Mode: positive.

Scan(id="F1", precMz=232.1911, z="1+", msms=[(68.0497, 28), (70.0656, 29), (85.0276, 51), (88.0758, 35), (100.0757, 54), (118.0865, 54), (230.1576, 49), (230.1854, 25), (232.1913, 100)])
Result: Ion formula C12H26NO3+; adduct and structure open. Retention time: 9.6 min. CE 20.
Peak assignments: 118.0865 = C5H12NO2+ | 100.0757 = C5H10NO+ | 88.0758 = C4H10NO+ | 85.0276 = C4H5O2+ | 70.0656 = C4H8N+ | 68.0497 = C4H6N+

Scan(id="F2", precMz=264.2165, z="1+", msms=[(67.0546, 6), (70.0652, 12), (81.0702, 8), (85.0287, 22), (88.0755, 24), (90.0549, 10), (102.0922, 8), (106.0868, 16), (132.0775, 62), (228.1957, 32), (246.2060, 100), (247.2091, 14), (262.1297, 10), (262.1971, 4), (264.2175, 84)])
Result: Tentative composition C13H30NO4+. Retention time: 9.6 min. CE 20.
Peak assignments: 264.2175 = precursor | 246.2060 = C13H28NO3+ (loss of H2O) | 228.1957 = C13H26NO2+ (loss of 2 H2O) | 106.0868 = C4H12NO2+ | 102.0922 = C5H12NO+ | 90.0549 = C3H8NO2+ | 88.0755 = C4H10NO+ | 85.0287 = C4H5O2+ | 81.0702 = C6H9+ | 70.0652 = C4H8N+ | 67.0546 = C5H7+

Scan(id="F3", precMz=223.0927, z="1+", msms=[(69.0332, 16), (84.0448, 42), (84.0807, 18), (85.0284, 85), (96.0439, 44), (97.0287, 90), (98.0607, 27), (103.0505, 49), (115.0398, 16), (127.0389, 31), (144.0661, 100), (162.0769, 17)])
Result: Ion C7H15N2O6+, likely [M+H]+ of C7H14N2O6; structure open. Likely class: Organooxygen compounds. Retention time: 10.6 min. CE 20.
Chance of each structure for C7H14N2O6 [M+H]+: NC(=O)NC1OC(CO)C(O)C(O)C1O, p=0.38 | other, p=0.62
Peak assignments: 162.0769 = C6H12NO4+ (loss of CH3NO2) | 144.0661 = C6H10NO3+ (loss of CH5NO3) | 127.0389 = C6H7O3+ (loss of CH8N2O3) | 115.0398 = C5H7O3+ | 103.0505 = C3H7N2O2+ | 98.0607 = C5H8NO+ | 97.0287 = C5H5O2+ | 96.0439 = C5H6NO+ | 85.0284 = C4H5O2+ | 84.0807 = C5H10N+ | 84.0448 = C4H6NO+ | 69.0332 = C4H5O+

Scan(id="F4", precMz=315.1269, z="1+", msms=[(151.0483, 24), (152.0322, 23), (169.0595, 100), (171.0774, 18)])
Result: Ion formula C10H20N4NaO6+; adduct and structure open. Likely class: Carboxylic acids and derivatives. Retention time: 10.1 min. CE 20.

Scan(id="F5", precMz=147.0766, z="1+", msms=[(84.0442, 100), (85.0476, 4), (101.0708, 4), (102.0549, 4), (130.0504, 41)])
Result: Glutamine, C5H10N2O3, [M+H]+, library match (level 2). SMILES N=C(O)CCC(N)C(=O)O. Compound class: Organic acids and derivatives / Carboxylic acids and derivatives. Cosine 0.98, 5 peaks. Retention time: 10.2 min. CE 20.
Peak assignments: 130.0504 = C5H8NO3+ (loss of NH3) | 102.0549 = C4H8NO2+ (loss of CH3NO) | 101.0708 = C4H9N2O+ (loss of CH2O2) | 84.0442 = C4H6NO+ (loss of CH5NO2)

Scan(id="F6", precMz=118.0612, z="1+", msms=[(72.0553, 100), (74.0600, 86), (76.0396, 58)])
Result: Ion formula C3H8N3O2+; adduct and structure open. Retention time: 10.2 min. CE 20.
Chance of each structure for C3H7N3O2 [M+H]+: Glycocyamine, NC(N)=NCC(=O)O, p=0.29 | 2-(hydrazinylmethylideneamino)acetic acid, NN=CNCC(=O)O, p=0.05 | other, p=0.66
Peak assignments: 76.0396 = C2H6NO2+ (loss of CH2N2)

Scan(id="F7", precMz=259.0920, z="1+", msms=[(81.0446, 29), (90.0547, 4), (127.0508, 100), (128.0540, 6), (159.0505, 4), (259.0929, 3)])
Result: Ion C10H15N2O6+, likely [M+H]+ of C10H14N2O6; structure open. Retention time: 9.9 min. CE 20.
Chance of each structure for C10H14N2O6 [M+H]+: Imidazoleacetic acid riboside, O=C(O)Cc1cn(C2OC(CO)C(O)C2O)cn1, p=0.35 | O=C(O)Cc1cncn1C1OC(CO)C(O)C1O, p=0.05 | other, p=0.60
Peak assignments: 259.0929 = precursor | 127.0508 = C5H7N2O2+ | 81.0446 = C4H5N2+

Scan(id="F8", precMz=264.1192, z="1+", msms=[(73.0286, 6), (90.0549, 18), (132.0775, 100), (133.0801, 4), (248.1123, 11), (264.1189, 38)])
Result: Ion C9H18N3O6+, likely [M+H]+ of C9H17N3O6; structure open. Likely class: Carboxylic acids and derivatives. Retention time: 9.9 min. CE 20.
Chance of each structure for C9H17N3O6 [M+H]+: Creatine riboside, CN(CC(=O)O)C(N)=NC1OC(CO)C(O)C1O, p=0.50 | CN(CC(=O)OC1OCC(O)C(O)C1O)C(=N)N (in silico), p=0.03 | other, p=0.47
Peak assignments: 264.1189 = precursor | 132.0775 = C4H10N3O2+ | 90.0549 = C3H8NO2+ | 73.0286 = C3H5O2+

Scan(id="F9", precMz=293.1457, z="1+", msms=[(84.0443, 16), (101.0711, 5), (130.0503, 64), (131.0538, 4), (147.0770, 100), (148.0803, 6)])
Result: Ion formula C10H21N4O6+; adduct and structure open. Retention time: 10.2 min. CE 20.
Peak assignments: 147.0770 = C5H11N2O3+ | 130.0503 = C5H8NO3+ | 101.0711 = C4H9N2O+ | 84.0443 = C4H6NO+

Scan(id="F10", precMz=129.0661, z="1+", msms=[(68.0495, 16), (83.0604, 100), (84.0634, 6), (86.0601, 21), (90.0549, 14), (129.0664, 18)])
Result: Ion C5H9N2O2+, likely [M+H]+ of C5H8N2O2; structure open. Retention time: 9.7 min. CE 20.
Chance of each structure for C5H8N2O2 [M+H]+: 2-Amino-4-cyanobutanoic acid, N#CCCC(N)C(=O)O, p=0.21 | 1,4,5,6-tetrahydropyridazine-6-carboxylic acid, O=C(O)C1CCC=NN1, p=0.07 | 3-methyl-4,5-dihydro-1H-pyrazole-5-carboxylic acid, CC1=NNC(C(=O)O)C1, p=0.05 | other, p=0.67
Peak assignments: 129.0664 = precursor | 90.0549 = C3H8NO2+ (loss of C2HN) | 86.0601 = C4H8NO+ (loss of HNCO) | 83.0604 = C4H7N2+ (loss of CH2O2) | 68.0495 = C4H6N+ (loss of CH3NO2)

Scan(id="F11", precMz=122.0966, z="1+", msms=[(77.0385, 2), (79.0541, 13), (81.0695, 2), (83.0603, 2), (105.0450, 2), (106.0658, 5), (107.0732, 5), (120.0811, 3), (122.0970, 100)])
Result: Ion C8H12N+, likely [M+H]+ of C8H11N; structure open. Retention time: 9.6 min. CE 20.
Chance of each structure for C8H11N [M+H]+: 2,4,6-Trimethylpyridine, Cc1cc(C)nc(C)c1, p=0.21 | 3,5-Xylidine, Cc1cc(C)cc(N)c1, p=0.04 | 2,3-Xylidine, Cc1cccc(N)c1C, p=0.03 | 2,4-Dimethylaniline, Cc1ccc(N)c(C)c1, p=0.03 | other, p=0.69
Peak assignments: 122.0970 = precursor | 106.0658 = C7H8N+ (loss of CH4) | 81.0695 = C6H9+ (loss of C2H3N) | 79.0541 = C6H7+ (loss of C2H5N) | 77.0385 = C6H5+ (loss of C2H7N)

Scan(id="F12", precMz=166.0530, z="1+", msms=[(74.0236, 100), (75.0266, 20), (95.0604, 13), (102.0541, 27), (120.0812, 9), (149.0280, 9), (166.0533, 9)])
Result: Putatively Methionine sulfoxide (C5H11NO3S, [M+H]+): O=C(O)C(N)CCS(C)=O. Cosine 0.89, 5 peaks. Retention time: 9.8 min. CE 20.
Peak assignments: 166.0533 = precursor | 149.0280 = C5H9O3S+ (loss of NH3) | 102.0541 = C4H8NO2+ (piece *CCC(N)C(=O)O) | 74.0236 = C2H4NO2+ (loss of C3H8OS)

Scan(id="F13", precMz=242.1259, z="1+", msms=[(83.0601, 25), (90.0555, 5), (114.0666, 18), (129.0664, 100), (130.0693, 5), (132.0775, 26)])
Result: Ion C9H16N5O3+, likely [M+H]+ of C9H15N5O3; structure open. Retention time: 9.7 min. CE 20.
Peak assignments: 132.0775 = C4H10N3O2+ | 129.0664 = C5H9N2O2+ | 114.0666 = C4H8N3O+ | 90.0555 = C3H8NO2+ | 83.0601 = C4H7N2+

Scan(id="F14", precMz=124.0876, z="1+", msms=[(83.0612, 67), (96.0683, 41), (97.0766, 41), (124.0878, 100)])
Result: Ion formula C6H10N3+; adduct and structure open. Possibly formed in the source. Retention time: 10.6 min. CE 20.
Peak assignments: 124.0878 = precursor | 97.0766 = C5H9N2+ (loss of HCN) | 83.0612 = C4H7N2+ (loss of C2H3N)

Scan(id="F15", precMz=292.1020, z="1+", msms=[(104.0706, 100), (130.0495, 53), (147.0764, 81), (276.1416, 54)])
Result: Ion formula C11H18NO8+; adduct and structure open. This ion alone may not settle the call. Retention time: 10.0 min. CE 20.
Peak assignments: 130.0495 = C5H8NO3+ | 104.0706 = C4H10NO2+

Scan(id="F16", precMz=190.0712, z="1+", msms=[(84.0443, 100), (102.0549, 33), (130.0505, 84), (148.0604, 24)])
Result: Ion C7H12NO5+, likely [M+H]+ of C7H11NO5; structure open. Retention time: 10.5 min. CE 20.
Chance of each structure for C7H11NO5 [M+H]+: N-acetyl-dl-glutamic acid, CC(=O)NC(CCC(=O)O)C(=O)O, p=0.48 | other, p=0.52
Peak assignments: 148.0604 = C5H10NO4+ (loss of C2H2O) | 130.0505 = C5H8NO3+ (loss of C2H4O2) | 102.0549 = C4H8NO2+ (loss of C3H4O3) | 84.0443 = C4H6NO+

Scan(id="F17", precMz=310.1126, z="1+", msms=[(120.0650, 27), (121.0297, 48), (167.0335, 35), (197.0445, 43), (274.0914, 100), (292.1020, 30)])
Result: Ion C11H20NO9+, likely [M+H]+ of C11H19NO9; structure open. Likely class: Organooxygen compounds. Retention time: 10.1 min. CE 20.
Chance of each structure for C11H19NO9 [M+H]+: N-acetylneuraminate, CC(=O)NC1C(O)CC(O)(C(=O)O)OC1C(O)C(O)CO, p=0.30 | Aceneuramic acid, CC(=O)NC(C(O)CC(=O)C(=O)O)C(O)C(O)C(O)CO, p=0.10 | CC(=O)NC1C(O)CC(O)(C(=O)O)OC(CO)C(O)C1O, p=0.04 | CC(=O)NC1C(C(=O)O)OC(C(O)C(O)CO)C(O)C1O, p=0.03 | other, p=0.53
Peak assignments: 292.1020 = C11H18NO8+ (loss of H2O) | 274.0914 = C11H16NO7+ (loss of 2 H2O) | 197.0445 = C9H9O5+ | 167.0335 = C8H7O4+ | 121.0297 = C7H5O2+ | 120.0650 = C4H10NO3+

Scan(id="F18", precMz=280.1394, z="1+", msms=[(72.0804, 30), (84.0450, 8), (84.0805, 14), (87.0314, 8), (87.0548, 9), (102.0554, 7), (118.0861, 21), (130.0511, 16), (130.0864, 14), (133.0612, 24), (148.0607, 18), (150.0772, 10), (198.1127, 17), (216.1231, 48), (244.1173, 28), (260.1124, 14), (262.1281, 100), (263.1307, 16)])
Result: Ion C11H22NO7+, likely [M+H]+ of C11H21NO7; structure open. Retention time: 10.6 min. CE 20.
Chance of each structure for C11H21NO7 [M+H]+: N-(1-Deoxy-1-fructosyl)valine, CC(C)C(NCC1(O)OC(CO)C(O)C1O)C(=O)O, p=0.15 | CC(C)C(NCC(=O)C(O)C(O)C(O)CO)C(=O)O, p=0.08 | N-(1-deoxy-fructopyranos-1-yl)-valine betaine, CC(C)C(NCC1(O)OCC(O)C(O)C1O)C(=O)O, p=0.07 | other, p=0.70
Peak assignments: 262.1281 = C11H20NO6+ (loss of H2O) | 244.1173 = C11H18NO5+ (loss of 2 H2O) | 216.1231 = C10H18NO4+ (loss of CH2O2 + H2O) | 198.1127 = C10H16NO3+ (loss of CH6O4) | 150.0772 = C5H12NO4+ | 148.0607 = C5H10NO4+ | 130.0864 = C6H12NO2+ | 130.0511 = C5H8NO3+ | 118.0861 = C5H12NO2+ | 102.0554 = C4H8NO2+ | 84.0805 = C5H10N+ | 84.0450 = C4H6NO+ | 72.0804 = C4H10N+

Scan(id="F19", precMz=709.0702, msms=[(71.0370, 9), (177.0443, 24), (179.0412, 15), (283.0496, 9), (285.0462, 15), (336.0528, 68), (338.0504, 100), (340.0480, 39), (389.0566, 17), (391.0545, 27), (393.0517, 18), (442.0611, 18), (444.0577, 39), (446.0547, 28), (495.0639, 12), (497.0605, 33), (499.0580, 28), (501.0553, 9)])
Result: Unknown. Retention time: 10.2 min. CE 20.

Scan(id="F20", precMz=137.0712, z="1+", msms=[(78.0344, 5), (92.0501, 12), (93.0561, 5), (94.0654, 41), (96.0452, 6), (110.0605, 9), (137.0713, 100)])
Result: Ion formula C7H9N2O+; adduct and structure open. Likely class: Pyridines and derivatives. Retention time: 10.4 min. CE 20.
Peak assignments: 137.0713 = precursor | 110.0605 = C6H8NO+ (loss of HCN) | 96.0452 = C5H6NO+ (loss of C2H3N) | 94.0654 = C6H8N+ (loss of HNCO) | 92.0501 = C6H6N+ (loss of CH3NO) | 78.0344 = C5H4N+ (loss of C2H5NO)

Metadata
Sample origin: Homo sapiens
Acquired on: Bruker Impact II QqTOF
Method: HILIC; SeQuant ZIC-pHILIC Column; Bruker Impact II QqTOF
Material: serum
Clinical group: decompensated NAFLD-related cirrhosis
Sample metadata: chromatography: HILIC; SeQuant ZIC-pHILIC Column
Data set: Cirrhosis-related metabolomics study
